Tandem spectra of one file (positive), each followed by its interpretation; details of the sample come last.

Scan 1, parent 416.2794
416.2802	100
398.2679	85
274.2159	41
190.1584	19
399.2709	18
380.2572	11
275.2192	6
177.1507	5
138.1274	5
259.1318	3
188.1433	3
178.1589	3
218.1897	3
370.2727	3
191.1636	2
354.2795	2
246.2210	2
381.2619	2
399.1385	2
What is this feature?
Ion C25H38NO4+, likely [M+H]+ of C25H37NO4; structure open. tR 4.7 min.
Peaks: 416.2802: C25H38NO4+ (precursor); 398.2679: C25H36NO3+ (H2O lost); 380.2572: C25H34NO2+ (2 H2O lost); 274.2159: C18H28NO+; 259.1318: C16H19O3+; 190.1584: C13H20N+; 138.1274: C9H16N+
Ranked candidates for C25H37NO4 [M+H]+: Cytochrysin B, CC1=CC2C=C(C)C(C)C3C(CC(C)C)NC(=O)C23OC(=O)C=CC(O)CC(C)C1, p=0.07; Phomacin C, CC1=CC2C=C(C)C(C)C3C(CC(C)C)NC(=O)C23C(=O)C=CC(O)CC(CO)C1, p=0.05; not listed, p=0.88

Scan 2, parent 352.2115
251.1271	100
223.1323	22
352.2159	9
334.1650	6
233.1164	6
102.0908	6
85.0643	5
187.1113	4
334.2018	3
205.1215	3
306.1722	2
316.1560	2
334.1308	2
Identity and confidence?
Ion formula C19H30NO5+; adduct and structure open. tR 4.8 min.
Peaks: 251.1271: C14H19O4+; 233.1164: C14H17O3+; 223.1323: C13H19O3+; 85.0643: C5H9O+

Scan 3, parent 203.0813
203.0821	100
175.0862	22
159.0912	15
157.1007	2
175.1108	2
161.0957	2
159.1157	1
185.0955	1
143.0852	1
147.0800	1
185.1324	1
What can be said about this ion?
Ion formula C11H11N2O2+; adduct and structure open. tR 5.1 min.
Peaks: 203.0821: C11H11N2O2+ (precursor); 175.0862: C10H11N2O+ (CO lost); 159.0912: C10H11N2+ (CO2 lost)

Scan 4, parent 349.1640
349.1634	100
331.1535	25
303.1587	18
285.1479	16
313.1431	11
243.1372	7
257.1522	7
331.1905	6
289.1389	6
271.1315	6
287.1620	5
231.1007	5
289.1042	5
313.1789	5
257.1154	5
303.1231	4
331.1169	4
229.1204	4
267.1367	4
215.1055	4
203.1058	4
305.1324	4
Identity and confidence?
Ion C19H25O6+, likely [M+H]+ of C19H24O6; structure open. tR 5.1 min.
Peaks: 349.1634: C19H25O6+ (precursor); 331.1535: C19H23O5+ (H2O lost); 313.1431: C19H21O4+ (2 H2O lost); 303.1587: C18H23O4+ (CH2O2 lost); 287.1620: C18H23O3+ (CH2O3 lost); 285.1479: C18H21O3+ (CH2O2 + H2O lost); 271.1315: C17H19O3+ (C2H6O3 lost); 267.1367: C18H19O2+ (CH6O4 lost); 257.1522: C17H21O2+ (C2H4O4 lost); 257.1154: C16H17O3+ (C3H8O3 lost); 243.1372: C16H19O2+; 231.1007: C14H15O3+; 229.1204: C15H17O2+; 215.1055: C14H15O2+; 203.1058: C13H15O2+

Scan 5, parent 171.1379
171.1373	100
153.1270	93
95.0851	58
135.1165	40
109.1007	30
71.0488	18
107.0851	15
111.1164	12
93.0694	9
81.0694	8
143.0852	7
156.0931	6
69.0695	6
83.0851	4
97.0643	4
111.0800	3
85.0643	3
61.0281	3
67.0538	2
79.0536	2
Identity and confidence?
Ion C10H19O2+, likely [M+H]+ of C10H18O2; structure open. tR 5.6 min.
Peaks: 171.1373: C10H19O2+ (precursor); 153.1270: C10H17O+ (H2O lost); 135.1165: C10H15+ (2 H2O lost); 111.1164: C8H15+ (C2H4O2 lost); 109.1007: C8H13+ (C2H6O2 lost); 107.0851: C8H11+ (C2H8O2 lost); 97.0643: C6H9O+ (C4H10O lost); 95.0851: C7H11+ (C3H8O2 lost); 93.0694: C7H9+ (C3H10O2 lost); 83.0851: C6H11+ (C4H8O2 lost); 81.0694: C6H9+ (C4H10O2 lost); 71.0488: C4H7O+; 69.0695: C5H9+
Ranked candidates for C10H18O2 [M+H]+: 3-propan-2-ylheptane-2,6-dione, CC(=O)CCC(C(C)=O)C(C)C, p=0.21; delta-Decalactone, CCCCCC1CCCC(=O)O1, p=0.08; decane-2,9-dione, CC(=O)CCCCCCC(C)=O, p=0.04; not listed, p=0.67

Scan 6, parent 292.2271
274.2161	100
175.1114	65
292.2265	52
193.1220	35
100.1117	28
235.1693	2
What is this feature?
Ion C18H30NO2+, likely [M+H]+ of C18H29NO2; structure open. tR 5.7 min.
Peaks: 292.2265: C18H30NO2+ (precursor); 274.2161: C18H28NO+ (H2O lost); 193.1220: C12H17O2+ (C6H13N lost); 175.1114: C12H15O+; 100.1117: C6H14N+
Ranked candidates: 2-(azepan-1-yl)-1-(3-ethoxyphenyl)-2-methylpropan-1-ol, CCOc1cccc(C(O)C(C)(C)N2CCCCCC2)c1 as [M+H]+, p=0.12; CC12CCC3C(CCC45CC34CCC5=O)C1CCC2O as [M+NH4]+, p=0.04; CC12CCC3C(CCC4NC(=O)CCC43C)C1CCC2O as [M+H]+, p=0.04; not listed, p=0.80

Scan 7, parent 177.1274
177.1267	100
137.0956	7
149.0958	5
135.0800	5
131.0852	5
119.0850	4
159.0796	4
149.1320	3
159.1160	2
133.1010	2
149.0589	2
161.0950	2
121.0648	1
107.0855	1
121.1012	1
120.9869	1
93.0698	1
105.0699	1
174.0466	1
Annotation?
Ion formula C12H17O+; adduct and structure open. tR 5.9 min.
Peaks: 177.1267: C12H17O+ (precursor); 161.0950: C11H13O+ (CH4 lost); 159.1160: C12H15+ (H2O lost); 149.1320: C11H17+ (CO lost); 149.0958: C10H13O+ (C2H4 lost); 137.0956: C9H13O+ (C3H4 lost); 135.0800: C9H11O+ (C3H6 lost); 133.1010: C10H13+ (C2H4O lost); 131.0852: C10H11+ (C2H6O lost); 121.1012: C9H13+ (C3H4O lost); 121.0648: C8H9O+ (C4H8 lost); 119.0850: C9H11+ (C3H6O lost); 107.0855: C8H11+ (C4H6O lost); 105.0699: C8H9+ (C4H8O lost); 93.0698: C7H9+ (C5H8O lost)

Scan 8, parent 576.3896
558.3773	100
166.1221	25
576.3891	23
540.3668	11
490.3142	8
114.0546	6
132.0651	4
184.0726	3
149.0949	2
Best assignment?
Tentative composition C33H54NO7+. tR 6.0 min.
Peaks: 576.3891: C33H54NO7+ (precursor); 558.3773: C33H52NO6+ (H2O lost); 540.3668: C33H50NO5+ (2 H2O lost); 490.3142: C28H44NO6+ (C5H10O lost); 166.1221: C10H16NO+; 132.0651: C5H10NO3+; 114.0546: C5H8NO2+

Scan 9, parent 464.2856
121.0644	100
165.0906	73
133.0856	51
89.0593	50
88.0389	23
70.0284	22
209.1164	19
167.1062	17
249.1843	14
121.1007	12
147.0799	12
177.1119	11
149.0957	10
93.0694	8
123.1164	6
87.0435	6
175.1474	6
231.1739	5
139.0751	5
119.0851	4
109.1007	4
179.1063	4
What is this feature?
Ion formula C22H42NO9+; adduct and structure open. Class: Phenol ethers. tR 6.1 min.
Peaks: 249.1843: C16H25O2+; 231.1739: C16H23O+; 209.1164: C12H17O3+; 177.1119: C8H17O4+; 175.1474: C13H19+; 167.1062: C10H15O2+; 165.0906: C10H13O2+; 149.0957: C10H13O+; 147.0799: C10H11O+; 139.0751: C8H11O2+; 133.0856: C6H13O3+; 123.1164: C9H15+; 121.1007: C9H13+; 121.0644: C8H9O+; 119.0851: C9H11+; 109.1007: C8H13+; 93.0694: C7H9+; 89.0593: C4H9O2+; 87.0435: C4H7O2+

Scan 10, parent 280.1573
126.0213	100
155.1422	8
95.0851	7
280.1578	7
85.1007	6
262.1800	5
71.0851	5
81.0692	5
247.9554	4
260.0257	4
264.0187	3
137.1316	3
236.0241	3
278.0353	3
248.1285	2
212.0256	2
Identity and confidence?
Ion C12H26NO4S+, likely [M+H]+ of C12H25NO4S; structure open. Class: Fatty Acyls. tR 6.5 min.
Peaks: 280.1578: C12H26NO4S+ (precursor); 155.1422: C10H19O+; 126.0213: C2H8NO3S+; 95.0851: C7H11+; 85.1007: C6H13+; 81.0692: C6H9+; 71.0851: C5H11+

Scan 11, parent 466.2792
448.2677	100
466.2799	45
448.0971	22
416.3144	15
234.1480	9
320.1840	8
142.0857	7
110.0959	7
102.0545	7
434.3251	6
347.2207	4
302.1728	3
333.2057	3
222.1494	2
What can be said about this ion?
Tentative composition C25H40NO7+. tR 6.6 min.
Peaks: 466.2799: C25H40NO7+ (precursor); 448.2677: C25H38NO6+ (H2O lost); 320.1840: C18H26NO4+; 234.1480: C14H20NO2+; 142.0857: C7H12NO2+; 110.0959: C7H12N+; 102.0545: C4H8NO2+

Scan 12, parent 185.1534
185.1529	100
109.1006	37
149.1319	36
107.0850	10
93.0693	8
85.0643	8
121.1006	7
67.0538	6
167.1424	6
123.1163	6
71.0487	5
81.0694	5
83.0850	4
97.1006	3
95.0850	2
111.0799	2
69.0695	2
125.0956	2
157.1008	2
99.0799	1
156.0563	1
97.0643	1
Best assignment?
Ion C11H21O2+, likely [M+H]+ of C11H20O2; structure open. tR 6.7 min.
Peaks: 185.1529: C11H21O2+ (precursor); 167.1424: C11H19O+ (H2O lost); 149.1319: C11H17+ (2 H2O lost); 125.0956: C8H13O+ (C3H8O lost); 123.1163: C9H15+ (C2H6O2 lost); 121.1006: C9H13+ (C2H8O2 lost); 111.0799: C7H11O+ (C4H10O lost); 109.1006: C8H13+ (C3H8O2 lost); 107.0850: C8H11+ (C3H10O2 lost); 97.1006: C7H13+ (C4H8O2 lost); 95.0850: C7H11+ (C4H10O2 lost); 93.0693: C7H9+ (C4H12O2 lost); 85.0643: C5H9O+; 83.0850: C6H11+; 81.0694: C6H9+; 71.0487: C4H7O+; 69.0695: C5H9+; 67.0538: C5H7+

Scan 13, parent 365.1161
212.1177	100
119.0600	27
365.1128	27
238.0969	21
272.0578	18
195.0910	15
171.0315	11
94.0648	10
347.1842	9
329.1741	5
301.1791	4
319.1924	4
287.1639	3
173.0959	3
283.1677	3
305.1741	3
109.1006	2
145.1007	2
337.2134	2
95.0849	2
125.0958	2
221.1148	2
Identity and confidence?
Ion C20H18ClN4O+, likely [M+H]+ of C20H17ClN4O; structure open. Class: Benzene and substituted derivatives. tR 7.1 min.
Peaks: 365.1128: C20H18ClN4O+ (precursor); 272.0578: C14H11ClN3O+ (C6H7N lost); 238.0969: C14H12N3O+; 212.1177: C13H14N3+; 195.0910: C13H11N2+; 171.0315: C7H8ClN2O+; 119.0600: C7H7N2+; 94.0648: C6H8N+
Ranked candidates for C20H17ClN4O [M+H]+: O=C(NC(=Nc1ccccc1)Nc1ccccc1)Nc1ccc(Cl)cc1 (in silico), p=0.12; not listed, p=0.88

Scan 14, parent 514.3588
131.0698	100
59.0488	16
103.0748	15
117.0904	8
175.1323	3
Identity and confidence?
Ion C24H52NO10+, likely [M+NH4]+ of C24H48O10; structure open. tR 7.2 min.
Peaks: 131.0698: C6H11O3+; 117.0904: C6H13O2+; 103.0748: C5H11O2+; 59.0488: C3H7O+
Ranked candidates for C24H48O10 [M+NH4]+: CC(O)COC(C)COC(C)COC(C)COC(C)COC(C)COC(C)COC(C)C(=O)O (in silico), p=0.16; CC(O)COC(C)COC(C)COC(C)C(=O)OC(C)COC(C)COC(C)COC(C)CO, p=0.08; CC(O)COC(C)COC(C)COC(C)COC(C)COC(C)COC(C)COCCC(=O)O, p=0.04; not listed, p=0.72

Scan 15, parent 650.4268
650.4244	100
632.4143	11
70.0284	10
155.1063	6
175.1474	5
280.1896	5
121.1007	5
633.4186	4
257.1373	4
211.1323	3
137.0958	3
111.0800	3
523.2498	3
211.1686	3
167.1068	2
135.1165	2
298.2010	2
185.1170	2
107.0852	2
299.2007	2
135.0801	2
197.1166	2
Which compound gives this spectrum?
Tentative composition C36H60NO9+. tR 7.3 min.
Peaks: 650.4244: C36H60NO9+ (precursor); 632.4143: C36H58NO8+ (H2O lost); 298.2010: C16H28NO4+; 280.1896: C16H26NO3+; 257.1373: C13H21O5+; 211.1686: C13H23O2+; 211.1323: C12H19O3+; 197.1166: C11H17O3+; 185.1170: C10H17O3+; 175.1474: C13H19+; 167.1068: C10H15O2+; 155.1063: C9H15O2+; 137.0958: C9H13O+; 135.1165: C10H15+; 135.0801: C9H11O+; 121.1007: C9H13+; 111.0800: C7H11O+; 107.0852: C8H11+; 70.0284: C3H4NO+

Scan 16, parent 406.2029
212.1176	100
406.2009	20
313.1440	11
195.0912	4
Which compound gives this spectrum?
Ion formula C26H24N5+; adduct and structure open. Class: Benzene and substituted derivatives. tR 7.4 min.
Peaks: 406.2009: C26H24N5+ (precursor); 313.1440: C20H17N4+ (C6H7N lost); 212.1176: C13H14N3+; 195.0912: C13H11N2+

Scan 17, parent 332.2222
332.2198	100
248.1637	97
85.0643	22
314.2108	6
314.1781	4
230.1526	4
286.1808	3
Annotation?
Ion formula C20H30NO3+; adduct and structure open. tR 7.5 min.
Peaks: 332.2198: C20H30NO3+ (precursor); 314.2108: C20H28NO2+ (H2O lost); 248.1637: C15H22NO2+ (C5H8O lost); 85.0643: C5H9O+

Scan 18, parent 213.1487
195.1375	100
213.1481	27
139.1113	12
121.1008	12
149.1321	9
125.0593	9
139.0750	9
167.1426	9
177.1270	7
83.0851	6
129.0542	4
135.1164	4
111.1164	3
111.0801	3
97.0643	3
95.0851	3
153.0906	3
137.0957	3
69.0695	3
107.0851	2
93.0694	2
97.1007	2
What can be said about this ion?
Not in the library, but it fragments like Loliolide (CC1(C)CC(O)CC2(C)OC(=O)C=C12) offset by +16.0313 = +CH4. Likely C12H20O3, observed as [M+H]+. The link is tentative. tR 7.5 min.
Peaks: 213.1481: C12H21O3+ (precursor); 195.1375: C12H19O2+ (H2O lost); 177.1270: C12H17O+ (2 H2O lost); 167.1426: C11H19O+ (CH2O2 lost); 153.0906: C9H13O2+ (C3H8O lost); 149.1321: C11H17+ (CH2O2 + H2O lost); 139.1113: C9H15O+ (C3H6O2 lost); 139.0750: C8H11O2+ (C4H10O lost); 137.0957: C9H13O+ (C3H8O2 lost); 135.1164: C10H15+ (C2H6O3 lost); 121.1008: C9H13+ (C3H8O3 lost); 111.1164: C8H15+; 111.0801: C7H11O+; 107.0851: C8H11+; 97.1007: C7H13+; 95.0851: C7H11+; 93.0694: C7H9+

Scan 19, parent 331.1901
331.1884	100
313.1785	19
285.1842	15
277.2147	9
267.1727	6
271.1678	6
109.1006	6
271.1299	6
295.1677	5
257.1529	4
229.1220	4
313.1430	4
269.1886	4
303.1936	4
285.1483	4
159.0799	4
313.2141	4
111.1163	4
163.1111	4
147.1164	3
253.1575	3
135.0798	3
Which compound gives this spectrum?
Ion formula C20H27O4+; adduct and structure open. tR 7.7 min.
Peaks: 331.1884: C20H27O4+ (precursor); 313.1785: C20H25O3+ (H2O lost); 303.1936: C19H27O3+ (CO lost); 295.1677: C20H23O2+ (2 H2O lost); 285.1842: C19H25O2+ (CH2O2 lost); 271.1678: C18H23O2+ (C2H4O2 lost); 269.1886: C19H25O+ (CH2O3 lost); 267.1727: C19H23O+ (CH2O2 + H2O lost); 257.1529: C17H21O2+ (C3H6O2 lost); 253.1575: C18H21O+ (C2H6O3 lost); 229.1220: C15H17O2+; 163.1111: C11H15O+; 159.0799: C11H11O+; 147.1164: C11H15+; 135.0798: C9H11O+; 111.1163: C8H15+; 109.1006: C8H13+

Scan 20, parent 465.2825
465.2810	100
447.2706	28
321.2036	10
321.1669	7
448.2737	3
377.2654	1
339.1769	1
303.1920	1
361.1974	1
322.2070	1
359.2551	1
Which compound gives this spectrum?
Ion C24H42NaO7+, likely [M+Na]+ of C24H42O7; structure open. tR 8.6 min.
Peaks: 465.2810: C24H42NaO7+ (precursor); 447.2706: C24H40NaO6+ (H2O lost); 377.2654: C21H38NaO4+ (C3H4O3 lost); 321.1669: C16H26NaO5+

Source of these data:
Source given for the study: environmental samples
Mass spectrometer: LTQ Orbitrap Elite
Sample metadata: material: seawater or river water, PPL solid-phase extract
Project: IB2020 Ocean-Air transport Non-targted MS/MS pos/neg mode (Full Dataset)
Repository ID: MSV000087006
